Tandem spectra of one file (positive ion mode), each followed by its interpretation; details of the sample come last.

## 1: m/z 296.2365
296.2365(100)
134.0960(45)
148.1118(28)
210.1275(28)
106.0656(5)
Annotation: Ion C21H30N+, likely [M+H]+ of C21H29N; structure open. tR 1049 s.
Peaks: 106.0656 C7H8N+; 134.0960 C9H12N+; 148.1118 C10H14N+; 210.1275 C15H16N+ loss of C6H14; 296.2365 C21H30N+ (precursor)

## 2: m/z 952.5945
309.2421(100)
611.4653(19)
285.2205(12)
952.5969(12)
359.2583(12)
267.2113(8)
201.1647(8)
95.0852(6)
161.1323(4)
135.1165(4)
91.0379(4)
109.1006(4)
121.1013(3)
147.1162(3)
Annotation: [M+NH4]+ of DGDG 16:2_20:5, C51H82O15 (rule-based lipid annotation). Double-bond positions are not determined. tR 1075 s.
Peaks: 91.0379 C3H7O3+; 95.0852 C7H11+; 135.1165 C10H15+; 161.1323 C12H17+; 201.1647 C15H21+; 267.2113 C20H27+; 285.2205 C20H29O+; 309.2421 C19H33O3+; 359.2583 C23H35O3+; 611.4653 C39H63O5+; 952.5969 C51H86NO15+ (precursor)

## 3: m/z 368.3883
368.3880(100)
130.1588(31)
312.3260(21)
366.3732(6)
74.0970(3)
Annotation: Ion C24H50NO+, likely [M+H]+ of C24H49NO; structure open. tR 1243 s.
Chance of each structure for C24H49NO [M+H]+: N,N-dibutylhexadecanamide, CCCCCCCCCCCCCCCC(=O)N(CCCC)CCCC, p=0.40; CCCCCCCCCCCCCCCC(=O)N(CC(C)C)CC(C)C (in silico), p=0.04; other, p=0.56
Peaks: 74.0970 C4H12N+; 130.1588 C8H20N+; 312.3260 C20H42NO+ loss of C4H8; 368.3880 C24H50NO+ (precursor)

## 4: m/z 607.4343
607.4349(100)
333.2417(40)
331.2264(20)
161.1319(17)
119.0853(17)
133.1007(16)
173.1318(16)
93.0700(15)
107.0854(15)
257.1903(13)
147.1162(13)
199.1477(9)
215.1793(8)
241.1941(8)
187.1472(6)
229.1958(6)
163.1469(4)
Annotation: Tentative composition C39H59O5+. tR 1104 s.
Peaks: 93.0700 C7H9+; 107.0854 C8H11+; 119.0853 C9H11+; 133.1007 C10H13+; 147.1162 C11H15+; 161.1319 C12H17+; 163.1469 C12H19+; 173.1318 C13H17+; 187.1472 C14H19+; 199.1477 C15H19+; 215.1793 C16H23+; 229.1958 C17H25+; 241.1941 C18H25+; 257.1903 C18H25O+; 331.2264 C21H31O3+; 333.2417 C21H33O3+; 607.4349 C39H59O5+ (precursor)

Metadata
Organism or sample type: Symbiodiniaceae
Instrument: impact II
Preparation in this study: Syringe samples from corals extracted with solvent; LC-MS/MS on a Bruker impact II QTOF.
Material: cultured algae
Study: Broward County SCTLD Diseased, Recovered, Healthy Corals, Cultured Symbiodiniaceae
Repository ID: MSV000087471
